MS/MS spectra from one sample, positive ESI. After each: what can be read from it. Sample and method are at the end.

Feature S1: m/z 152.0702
Dominant [>50%]: [110.0598 [C6H8NO+]]
Major [15-50%]: [111.9680; 136.0390 [C7H6NO2+]; 152.0699 [C8H10NO2+ precursor]]
Minor [4-15%]: [79.0540 [C6H7+]; 83.0489 [C5H7O+]; 93.0697 [C7H9+]; 107.0489 [C7H7O+]; 107.0852; 111.0438 [C6H7O2+]; 111.0801; 129.9780; 135.0438 [C8H7O2+]; 135.0800]
Annotation: Ion formula C8H10NO2+; adduct and structure open. It comes off at 50 s.

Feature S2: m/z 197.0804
Dominant [>50%]: [125.0229 [C6H5O3+]; 153.0904 [C9H13O2+]]
Major [15-50%]: [111.0800 [C7H11O+]; 115.0386 [C5H7O3+]; 125.0593 [C7H9O2+]; 137.0593 [C8H9O2+]; 139.0385 [C7H7O3+]; 139.0748 [C8H11O2+]; 142.0494; 180.1013; 181.0853; 197.0804 [C10H13O4+ precursor]]
Minor [4-15%]: [97.0281 [C5H5O2+]; 109.0644 [C7H9O+]]
Annotation: Ion formula C10H13O4+; adduct and structure open. It comes off at 51 s.

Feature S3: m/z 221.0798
Dominant [>50%]: [175.0748 [C11H11O2+]; 221.0795 [C12H13O4+ precursor]]
Major [15-50%]: [90.9764; 203.0697 [C12H11O3+]]
Minor [4-15%]: [58.0653; 95.0853; 111.0438 [C6H7O2+]; 119.0489 [C8H7O+]; 147.0801 [C10H11O+]; 161.0596 [C10H9O2+]; 175.1109; 178.1222; 193.0853 [C11H13O3+]; 216.0177]
Annotation: Ion formula C12H13O4+; adduct and structure open. It comes off at 51 s.

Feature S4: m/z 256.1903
Dominant [>50%]: [83.0852 [C6H11+]; 95.0853 [C7H11+]; 100.0755 [C5H10NO+]; 167.1425 [C11H19O+]]
Major [15-50%]: [57.0700 [C4H9+]; 69.0698 [C5H9+]; 81.0696 [C6H9+]; 89.0594; 97.0643 [C6H9O+]; 97.1011 [C7H13+]; 107.0852 [C8H11+]; 109.1009 [C8H13+]; 133.0853; 149.1320 [C11H17+]]
Annotation: Ion formula C14H26NO3+; adduct and structure open. It comes off at 51 s.

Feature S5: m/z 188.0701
Dominant [>50%]: [146.0596 [C9H8NO+]]
Major [15-50%]: [118.0648 [C8H8N+]; 144.0804 [C10H10N+]; 188.0699 [C11H10NO2+ precursor]]
Minor [4-15%]: [57.0700; 81.0696; 83.0853; 97.1010; 123.0801; 125.0958; 147.0633; 165.9815; 169.0969; 169.9942]
Annotation: Ion formula C11H10NO2+; adduct and structure open. It comes off at 53 s.

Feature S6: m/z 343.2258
Dominant [>50%]: [109.1010 [C8H13+]]
Major [15-50%]: [67.0543 [C5H7+]; 81.0697 [C6H9+]; 95.0489 [C6H7O+]; 123.0434 [C7H7O2+]; 279.0514]
Minor [4-15%]: [107.0854 [C8H11+]; 133.1010 [C10H13+]; 145.1003 [C11H13+]; 147.1167 [C11H15+]; 187.1477 [C14H19+]; 189.1635 [C14H21+]; 278.0491; 343.2265 [C22H31O3+ precursor]]
Annotation: Ion formula C22H31O3+; adduct and structure open. Likely class: Prenol lipids. It comes off at 53 s.

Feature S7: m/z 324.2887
Dominant [>50%]: [62.0601 [C2H8NO+]]
Major [15-50%]: [240.9659; 324.2884 [C20H38NO2+ precursor]]
Minor [4-15%]: [57.0701 [C4H9+]; 67.0542 [C5H7+]; 69.0699 [C5H9+]; 81.0698 [C6H9+]; 83.0852 [C6H11+]; 95.0852 [C7H11+]; 97.1009 [C7H13+]; 109.1008 [C8H13+]; 121.1010; 273.0836; 276.9929]
Annotation: Fragments are those of a N-acylethanolamine. Mass fits NAE 18:2, C20H37NO2, as [M+H]+. It comes off at 58 s.

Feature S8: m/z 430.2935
Dominant [>50%]: [214.1070 [C10H16NO4+]; 412.2830 [C26H38NO3+]]
Major [15-50%]: [170.1167 [C9H16NO2+]; 182.1171 [C10H16NO2+]; 271.2047; 340.2267 [C22H30NO2+]; 358.2360 [C22H32NO3+]; 394.2720 [C26H36NO2+]; 413.2889; 430.2943 [C26H40NO4+ precursor]]
Minor [4-15%]: [161.1323 [C12H17+]; 269.1883; 384.2897 [C25H38NO2+]; 408.0060]
Annotation: [M+H]+ of C26H39NO4; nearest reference C1=CC(C2(C)OC2C)C(C(=O)c2c(O)c(C(C)CC)n(C)c2O)C2C(C)CC(C)CC12, or a close isomer. It comes off at 58 s.

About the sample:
Species: Alternaria
Acquired on: Q Exactive
Study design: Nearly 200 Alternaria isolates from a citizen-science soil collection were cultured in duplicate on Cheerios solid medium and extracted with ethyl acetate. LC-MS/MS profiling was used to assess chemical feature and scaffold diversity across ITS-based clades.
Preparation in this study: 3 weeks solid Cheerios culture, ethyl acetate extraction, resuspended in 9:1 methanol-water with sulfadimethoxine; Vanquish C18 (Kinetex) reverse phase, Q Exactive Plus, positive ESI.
Extract: ethyl acetate
Time: 3 weeks
Material: fungal culture extract
Method: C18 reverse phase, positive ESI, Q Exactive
Project: Chemical and Genetic Fungal Diversity
